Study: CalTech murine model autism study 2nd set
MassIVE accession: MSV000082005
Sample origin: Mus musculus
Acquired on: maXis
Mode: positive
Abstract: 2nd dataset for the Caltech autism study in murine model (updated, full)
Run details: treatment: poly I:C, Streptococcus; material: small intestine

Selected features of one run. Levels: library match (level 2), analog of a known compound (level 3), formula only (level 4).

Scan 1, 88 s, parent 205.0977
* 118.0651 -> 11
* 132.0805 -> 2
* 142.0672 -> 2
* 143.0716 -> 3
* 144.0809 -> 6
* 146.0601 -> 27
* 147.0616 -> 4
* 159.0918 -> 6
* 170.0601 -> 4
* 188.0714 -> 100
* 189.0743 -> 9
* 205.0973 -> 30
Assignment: Level 2: Tryptophan | C11H12N2O2 | [M+H]+ | NC(Cc1c[nH]c2ccccc12)C(=O)O The isomer O=C(O)CNCc1c[nH]c2ccccc12 fits about as well.
Annotated peaks: m/z 118.0651 C8H8N+ loss of C3H5NO2; m/z 132.0805 C9H10N+ loss of C2H3NO2; m/z 144.0809 C10H10N+ loss of CH3NO2; m/z 146.0601 C9H8NO+ loss of C2H5NO; m/z 159.0918 C10H11N2+ loss of CH2O2; m/z 170.0601 C11H8NO+ loss of H2O + NH3; m/z 188.0714 C11H10NO2+ loss of NH3; m/z 205.0973 C11H13N2O2+ precursor

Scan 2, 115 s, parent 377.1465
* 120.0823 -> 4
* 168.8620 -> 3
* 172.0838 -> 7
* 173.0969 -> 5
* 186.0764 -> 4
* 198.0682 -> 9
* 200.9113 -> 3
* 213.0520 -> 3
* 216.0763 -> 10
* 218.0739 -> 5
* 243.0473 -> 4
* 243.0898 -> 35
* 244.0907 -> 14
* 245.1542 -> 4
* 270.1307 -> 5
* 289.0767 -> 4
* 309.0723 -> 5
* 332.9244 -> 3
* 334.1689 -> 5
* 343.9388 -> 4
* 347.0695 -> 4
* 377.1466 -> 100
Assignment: [M+H]+ of C17H20N4O6: Riboflavin, Cc1cc2nc3c(=O)[nH]c(=O)nc-3n(CC(O)C(O)C(O)CO)c2cc1C, or an isomer much like it. Class: Pteridines and derivatives. Confidence 0.96.
Possible structures for C17H20N4O6 [M+H]+ (probability): Riboflavin, Cc1cc2nc3c(=O)[nH]c(=O)nc-3n(CC(O)C(O)C(O)CO)c2cc1C: 0.48; Cc1cc2nc(-c3nnco3)c(=O)n(CC(O)C(O)C(O)CO)c2cc1C: 0.10; Cc1cc2nc3[nH]c(=O)n(CC(O)C(O)C(O)CO)c(=O)c3nc2cc1C: 0.08; Cc1cccc2c1nc1c(=O)n(C)c(=O)nc-1n2CC(O)C(O)C(O)CO: 0.07; not listed: 0.27
Annotated peaks: m/z 173.0969 C12H13O+; m/z 186.0764 C8H12NO4+ loss of C9H9N3O2; m/z 198.0682 C13H10O2+•; m/z 213.0520 C8H9N2O5+ loss of C9H12N2O; m/z 216.0763 C11H10N3O2+ loss of C6H11NO4; m/z 243.0473 C8H9N3O6+•; m/z 243.0898 C14H13NO3+•; m/z 270.1307 C11H18N4O4+•; m/z 377.1466 C17H21N4O6+ precursor

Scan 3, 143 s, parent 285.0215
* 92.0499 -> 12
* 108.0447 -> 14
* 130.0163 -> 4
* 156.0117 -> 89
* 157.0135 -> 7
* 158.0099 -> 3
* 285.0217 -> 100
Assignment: C10H9ClN4O2S, seen as [M+H]+. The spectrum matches Sulfachloropyridazine, Nc1ccc(S(=O)(=O)Nc2ccc(Cl)nn2)cc1 (MSI level 2). Could also be Sulfaclozine (Nc1ccc(S(=O)(=O)Nc2cncc(Cl)n2)cc1). (Benzenoids > Benzene and substituted derivatives).
Annotated peaks: m/z 92.0499 C6H6N+ loss of C4H4ClN3O2S; m/z 108.0447 C6H6NO+ loss of C4H4ClN3OS; m/z 130.0163 C4H5ClN3+ loss of C6H5NO2S; m/z 156.0117 C6H6NO2S+ loss of C4H4ClN3; m/z 285.0217 C10H10ClN4O2S+ precursor

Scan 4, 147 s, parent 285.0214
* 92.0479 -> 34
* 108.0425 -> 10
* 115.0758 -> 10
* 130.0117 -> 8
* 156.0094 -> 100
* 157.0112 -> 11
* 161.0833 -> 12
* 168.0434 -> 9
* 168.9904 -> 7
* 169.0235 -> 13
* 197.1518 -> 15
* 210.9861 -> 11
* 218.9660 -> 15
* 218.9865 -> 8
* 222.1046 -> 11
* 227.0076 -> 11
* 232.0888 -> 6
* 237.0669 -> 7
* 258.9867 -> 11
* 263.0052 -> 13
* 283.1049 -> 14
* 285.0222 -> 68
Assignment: [M+H]+ of C10H9ClN4O2S: Sulfachloropyridazine, Nc1ccc(S(=O)(=O)Nc2ccc(Cl)nn2)cc1, or an isomer much like it. Confidence 0.94.
Possible structures for C10H9ClN4O2S [M+H]+ (probability): Sulfachloropyridazine, Nc1ccc(S(=O)(=O)Nc2ccc(Cl)nn2)cc1: 0.33; Sulfaclozine, Nc1ccc(S(=O)(=O)Nc2cncc(Cl)n2)cc1: 0.19; not listed: 0.48
Annotated peaks: m/z 108.0425 C4H4N4+•; m/z 161.0833 C8H9N4+ loss of C2HClO2S; m/z 168.9904 C5H2ClN4O+ loss of C5H8OS; m/z 210.9861 C9H6ClNOS+•; m/z 285.0222 C10H10ClN4O2S+ precursor

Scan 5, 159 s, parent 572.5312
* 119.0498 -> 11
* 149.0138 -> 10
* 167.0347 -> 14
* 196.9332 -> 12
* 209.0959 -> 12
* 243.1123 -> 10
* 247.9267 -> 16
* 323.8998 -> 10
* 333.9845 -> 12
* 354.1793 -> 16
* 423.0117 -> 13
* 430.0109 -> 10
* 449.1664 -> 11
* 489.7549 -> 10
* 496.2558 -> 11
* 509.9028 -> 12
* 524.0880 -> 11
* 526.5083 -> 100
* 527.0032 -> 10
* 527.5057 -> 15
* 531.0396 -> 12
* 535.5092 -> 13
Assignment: Not annotated.

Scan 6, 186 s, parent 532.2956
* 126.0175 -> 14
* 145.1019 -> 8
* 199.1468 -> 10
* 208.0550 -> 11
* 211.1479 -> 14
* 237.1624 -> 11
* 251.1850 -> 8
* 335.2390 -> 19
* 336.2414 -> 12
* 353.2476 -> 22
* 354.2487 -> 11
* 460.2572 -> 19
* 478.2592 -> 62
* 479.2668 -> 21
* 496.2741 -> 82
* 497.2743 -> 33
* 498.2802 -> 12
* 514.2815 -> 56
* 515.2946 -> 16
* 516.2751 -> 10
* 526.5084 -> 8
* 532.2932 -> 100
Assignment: Ion C26H46NO8S+, likely [M+H]+ of C26H45NO8S; structure open. Class: Steroids and steroid derivatives. Confidence 0.91.
Annotated peaks: m/z 145.1019 C11H13+; m/z 208.0550 C11H12O2S+•; m/z 211.1479 C16H19+; m/z 237.1624 C18H21+; m/z 251.1850 C12H27O5+; m/z 353.2476 C24H33O2+ loss of C2H13NO6S; m/z 479.2668 C23H43O8S+ loss of C3H3N; m/z 496.2741 C26H42NO6S+ loss of 2 H2O; m/z 514.2815 C26H44NO7S+ loss of H2O; m/z 515.2946 C26H45NO7S+•; m/z 516.2751 C26H44O8S+•; m/z 532.2932 C26H46NO8S+ precursor

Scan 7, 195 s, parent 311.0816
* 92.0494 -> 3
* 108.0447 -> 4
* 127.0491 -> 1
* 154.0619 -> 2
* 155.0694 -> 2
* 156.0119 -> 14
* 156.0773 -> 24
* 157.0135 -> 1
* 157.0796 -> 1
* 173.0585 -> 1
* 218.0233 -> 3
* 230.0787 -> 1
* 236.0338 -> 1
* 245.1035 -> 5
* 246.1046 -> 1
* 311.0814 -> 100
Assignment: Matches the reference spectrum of Sulfadimethoxine. Formula C12H14N4O4S, ion [M+H]+, structure COc1cc(NS(=O)(=O)c2ccc(N)cc2)nc(OC)n1. Could also be Sulfadoxine (COc1ncnc(NS(=O)(=O)c2ccc(N)cc2)c1OC). Compound class: Benzenoids / Benzene and substituted derivatives.
Annotated peaks: m/z 92.0494 C6H6N+; m/z 108.0447 C6H6NO+; m/z 154.0619 C6H8N3O2+ loss of C6H7NO2S; m/z 156.0119 C6H6NO2S+ loss of C6H9N3O2; m/z 156.0773 C6H10N3O2+ loss of C6H5NO2S; m/z 218.0233 C6H8N3O4S+ loss of C6H7N; m/z 245.1035 C12H13N4O2+ loss of H2O2S; m/z 311.0814 C12H15N4O4S+ precursor

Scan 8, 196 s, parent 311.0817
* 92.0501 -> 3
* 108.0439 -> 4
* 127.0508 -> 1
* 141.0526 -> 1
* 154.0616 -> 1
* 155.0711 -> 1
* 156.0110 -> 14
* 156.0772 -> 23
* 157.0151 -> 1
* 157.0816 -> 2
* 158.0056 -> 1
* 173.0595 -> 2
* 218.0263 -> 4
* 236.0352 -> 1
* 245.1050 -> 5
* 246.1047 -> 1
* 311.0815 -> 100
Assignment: The ion is C12H15N4O4S+. Class: Benzene and substituted derivatives. Confidence 1.00.
Annotated peaks: m/z 92.0501 C6H6N+; m/z 108.0439 C6H6NO+; m/z 127.0508 C5H7N2O2+ loss of C7H8N2O2S; m/z 155.0711 C8H11O3+ loss of C4H4N4OS; m/z 156.0110 C6H6NO2S+ loss of C6H9N3O2; m/z 156.0772 C6H10N3O2+ loss of C6H5NO2S; m/z 218.0263 C11H8NO2S+ loss of CH7N3O2; m/z 245.1050 C12H13N4O2+ loss of H2O2S; m/z 311.0815 C12H15N4O4S+ precursor

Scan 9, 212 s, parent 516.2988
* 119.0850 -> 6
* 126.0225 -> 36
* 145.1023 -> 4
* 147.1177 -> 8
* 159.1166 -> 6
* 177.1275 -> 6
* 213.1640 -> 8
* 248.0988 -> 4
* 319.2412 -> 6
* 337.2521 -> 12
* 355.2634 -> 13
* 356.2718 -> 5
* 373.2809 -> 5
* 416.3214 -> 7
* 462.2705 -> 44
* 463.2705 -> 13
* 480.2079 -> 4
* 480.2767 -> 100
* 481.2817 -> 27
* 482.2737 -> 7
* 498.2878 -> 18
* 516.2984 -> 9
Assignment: Formula C26H45NO7S, ion [M+H]+. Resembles taurohyocholic acid (CC(CCC(=O)NCCS(=O)(=O)O)C1CCC2C3C(O)C(O)C4CC(O)CCC4(C)C3CCC12C) but not peak for peak; possibly an isomer. (Lipids and lipid-like molecules > Steroids and steroid derivatives).
Annotated peaks: m/z 126.0225 C2H8NO3S+; m/z 319.2412 C24H31+ loss of C2H15NO7S; m/z 337.2521 C24H33O+ loss of C2H13NO6S; m/z 355.2634 C24H35O2+ loss of C2H11NO5S; m/z 462.2705 C26H40NO4S+ loss of 3 H2O; m/z 463.2705 C23H43O7S+ loss of C3H3N; m/z 480.2767 C26H42NO5S+ loss of 2 H2O; m/z 498.2878 C26H44NO6S+ loss of H2O; m/z 516.2984 C26H46NO7S+ precursor

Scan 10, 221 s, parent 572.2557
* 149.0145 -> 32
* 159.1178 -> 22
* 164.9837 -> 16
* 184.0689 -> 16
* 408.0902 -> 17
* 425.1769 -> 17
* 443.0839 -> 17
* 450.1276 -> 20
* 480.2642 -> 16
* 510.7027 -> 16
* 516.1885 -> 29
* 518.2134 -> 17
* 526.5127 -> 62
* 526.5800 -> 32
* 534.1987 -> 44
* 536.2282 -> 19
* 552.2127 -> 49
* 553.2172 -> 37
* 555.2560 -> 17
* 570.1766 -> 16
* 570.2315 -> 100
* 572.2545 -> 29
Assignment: Unknown.

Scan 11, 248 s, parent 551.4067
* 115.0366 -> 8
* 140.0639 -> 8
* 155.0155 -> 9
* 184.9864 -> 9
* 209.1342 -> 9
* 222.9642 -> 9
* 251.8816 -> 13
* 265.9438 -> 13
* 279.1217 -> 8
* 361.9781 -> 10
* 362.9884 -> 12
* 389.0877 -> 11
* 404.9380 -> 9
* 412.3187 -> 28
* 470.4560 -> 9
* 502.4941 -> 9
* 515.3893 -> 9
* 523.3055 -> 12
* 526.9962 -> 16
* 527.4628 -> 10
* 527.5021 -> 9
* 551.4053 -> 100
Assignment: Unknown.

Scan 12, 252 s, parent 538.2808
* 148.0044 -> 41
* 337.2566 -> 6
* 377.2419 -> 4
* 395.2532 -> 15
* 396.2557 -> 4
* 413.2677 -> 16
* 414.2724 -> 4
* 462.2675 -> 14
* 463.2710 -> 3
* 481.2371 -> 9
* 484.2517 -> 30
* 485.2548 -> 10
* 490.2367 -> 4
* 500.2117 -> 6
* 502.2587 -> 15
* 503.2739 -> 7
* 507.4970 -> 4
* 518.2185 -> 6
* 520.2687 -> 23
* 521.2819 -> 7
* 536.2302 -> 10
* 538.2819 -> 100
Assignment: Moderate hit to Taurocholic acid, CC(CCC(=O)NCCS(=O)(=O)O)C1CCC2C3C(O)CC4CC(O)CCC4(C)C3CC(O)C12C; C26H45NO7S as [M+Na]+. The formula is firmer than the structure. Ambiguous: CC(CCC(=O)NCCS(=O)(=O)O)C1C(O)CC2C3C(O)CC4CC(O)CCC4(C)C3CCC21C fits too.
Annotated peaks: m/z 148.0044 C2H7NNaO3S+; m/z 520.2687 C26H43NNaO6S+ loss of H2O; m/z 538.2819 C26H45NNaO7S+ precursor

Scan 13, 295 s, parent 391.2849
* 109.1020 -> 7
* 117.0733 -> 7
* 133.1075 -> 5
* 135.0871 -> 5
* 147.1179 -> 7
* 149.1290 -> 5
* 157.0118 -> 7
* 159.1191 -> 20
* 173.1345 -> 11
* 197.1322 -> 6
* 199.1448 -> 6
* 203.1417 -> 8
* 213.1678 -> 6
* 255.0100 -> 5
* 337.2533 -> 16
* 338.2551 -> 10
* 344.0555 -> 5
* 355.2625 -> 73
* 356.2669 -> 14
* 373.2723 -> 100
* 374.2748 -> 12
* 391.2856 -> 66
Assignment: The ion is C24H39O4+. Class: Steroids and steroid derivatives. Confidence 1.00.
Possible structures for C24H38O4 [M+H]+ (probability): 3a,7k-chenodeoxy-cholic-acid, CC(CCC(=O)O)C1CCC2C3C(=O)CC4CC(O)CCC4(C)C3CCC12C: 0.07; 3beta-Hydroxy-11-oxo-5beta-cholan-24-oic Acid, CC(CCC(=O)O)C1CCC2C3CCC4CC(O)CCC4(C)C3C(=O)CC12C: 0.05; CC(CCC(=O)O)C1CCC2C3CC(=O)C4CC(O)CCC4(C)C3CCC12C: 0.04; not listed: 0.84
Annotated peaks: m/z 109.1020 C8H13+; m/z 147.1179 C11H15+; m/z 197.1322 C15H17+ loss of C9H22O4; m/z 337.2533 C24H33O+ loss of 3 H2O; m/z 355.2625 C24H35O2+ loss of 2 H2O; m/z 373.2723 C24H37O3+ loss of H2O; m/z 391.2856 C24H39O4+ precursor

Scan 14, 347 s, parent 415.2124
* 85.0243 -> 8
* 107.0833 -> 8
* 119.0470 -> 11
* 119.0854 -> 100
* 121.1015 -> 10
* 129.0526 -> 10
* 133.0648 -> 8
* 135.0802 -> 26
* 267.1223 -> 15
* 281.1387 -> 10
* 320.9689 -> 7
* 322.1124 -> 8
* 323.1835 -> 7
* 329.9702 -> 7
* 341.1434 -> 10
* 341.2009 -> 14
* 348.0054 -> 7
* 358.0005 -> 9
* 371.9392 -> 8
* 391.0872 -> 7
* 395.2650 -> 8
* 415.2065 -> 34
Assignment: The ion is C24H31O6+. Confidence 0.95.
Possible structures for C24H30O6 [M+H]+ (probability): Dimethyldibenzylidene sorbitol, Cc1ccc(C2OC3COC(c4ccc(C)c(C)c4)OC3C(C(O)CO)O2)cc1C: 0.07; CCc1ccc(C2OC3COC(c4ccc(CC)cc4)OC3C(C(O)CO)O2)cc1: 0.05; not listed: 0.88
Annotated peaks: m/z 119.0854 C9H11+; m/z 121.1015 C9H13+; m/z 133.0648 C9H9O+; m/z 135.0802 C9H11O+; m/z 267.1223 C14H19O5+ loss of C10H12O; m/z 281.1387 C15H21O5+ loss of C9H10O; m/z 323.1835 C18H27O5+ loss of C6H4O

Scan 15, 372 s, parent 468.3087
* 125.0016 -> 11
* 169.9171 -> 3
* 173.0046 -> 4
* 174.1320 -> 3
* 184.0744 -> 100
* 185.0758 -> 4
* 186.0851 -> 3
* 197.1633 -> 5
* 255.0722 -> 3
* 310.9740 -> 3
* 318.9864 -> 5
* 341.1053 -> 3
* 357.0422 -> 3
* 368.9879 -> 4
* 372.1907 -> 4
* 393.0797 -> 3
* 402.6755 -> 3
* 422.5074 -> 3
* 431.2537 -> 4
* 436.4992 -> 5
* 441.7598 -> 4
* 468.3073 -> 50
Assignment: The ion is C22H47NO7P+. Class: Glycerophospholipids. Confidence 0.99.
Annotated peaks: m/z 184.0744 C5H15NO4P+; m/z 468.3073 C22H47NO7P+ precursor

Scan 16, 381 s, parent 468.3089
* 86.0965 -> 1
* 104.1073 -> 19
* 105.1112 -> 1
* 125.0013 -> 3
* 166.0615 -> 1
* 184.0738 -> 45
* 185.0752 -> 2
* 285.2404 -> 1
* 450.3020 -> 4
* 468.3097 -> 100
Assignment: [M+H]+ of LPC 14:0, C22H46NO7P (rule-based lipid annotation). The spectrum gives chain length, not branching or attachment site.
Annotated peaks: m/z 104.1073 C5H14NO+; m/z 184.0738 C5H15NO4P+; m/z 468.3097 C22H47NO7P+ precursor

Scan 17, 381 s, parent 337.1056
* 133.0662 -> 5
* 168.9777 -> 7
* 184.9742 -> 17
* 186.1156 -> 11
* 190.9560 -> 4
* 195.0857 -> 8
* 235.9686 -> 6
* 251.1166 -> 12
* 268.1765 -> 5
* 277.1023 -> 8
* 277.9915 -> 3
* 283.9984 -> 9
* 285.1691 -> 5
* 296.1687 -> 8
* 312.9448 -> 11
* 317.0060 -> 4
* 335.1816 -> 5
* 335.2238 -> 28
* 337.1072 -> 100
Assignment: Unknown.

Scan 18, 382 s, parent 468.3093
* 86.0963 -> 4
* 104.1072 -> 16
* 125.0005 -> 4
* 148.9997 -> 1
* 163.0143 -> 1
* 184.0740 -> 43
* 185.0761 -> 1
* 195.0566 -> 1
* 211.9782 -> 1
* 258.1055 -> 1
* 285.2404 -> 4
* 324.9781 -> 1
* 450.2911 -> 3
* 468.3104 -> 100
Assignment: Fragments are those of a lysophosphatidylcholine. Mass fits LPC 14:0, C22H46NO7P, as [M+H]+. The spectrum gives chain length, not branching or attachment site.
Annotated peaks: m/z 86.0963 C5H12N+; m/z 104.1072 C5H14NO+; m/z 125.0005 C2H6O4P+; m/z 184.0740 C5H15NO4P+; m/z 468.3104 C22H47NO7P+ precursor

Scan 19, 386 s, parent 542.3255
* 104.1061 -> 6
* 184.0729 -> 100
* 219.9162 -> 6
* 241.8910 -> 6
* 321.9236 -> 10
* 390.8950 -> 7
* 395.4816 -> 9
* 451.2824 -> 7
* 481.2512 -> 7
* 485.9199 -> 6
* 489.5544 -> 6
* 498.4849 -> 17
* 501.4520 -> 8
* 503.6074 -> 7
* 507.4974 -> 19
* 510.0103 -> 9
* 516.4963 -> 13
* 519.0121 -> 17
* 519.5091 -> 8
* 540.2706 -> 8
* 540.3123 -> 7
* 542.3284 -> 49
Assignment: LPC 20:5, C28H48NO7P, [M+H]+; lysophosphatidylcholine by its class-specific fragments. The chain is known only by its carbons and double bonds.
Annotated peaks: m/z 104.1061 C5H14NO+; m/z 184.0729 C5H15NO4P+; m/z 451.2824 C22H44O7P+ loss of C6H5N; m/z 542.3284 C28H49NO7P+ precursor

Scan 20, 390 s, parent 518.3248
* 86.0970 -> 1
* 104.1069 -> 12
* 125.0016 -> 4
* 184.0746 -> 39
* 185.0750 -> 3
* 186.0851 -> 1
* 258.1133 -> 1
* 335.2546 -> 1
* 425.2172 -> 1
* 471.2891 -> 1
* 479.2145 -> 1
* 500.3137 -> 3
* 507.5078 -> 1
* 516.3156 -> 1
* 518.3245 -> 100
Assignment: Level 3: LPC 18:3 | C26H48NO7P | [M+H]+.
Annotated peaks: m/z 104.1069 C5H14NO+; m/z 184.0746 C5H15NO4P+; m/z 500.3137 C26H47NO6P+ loss of H2O; m/z 518.3245 C26H49NO7P+ precursor
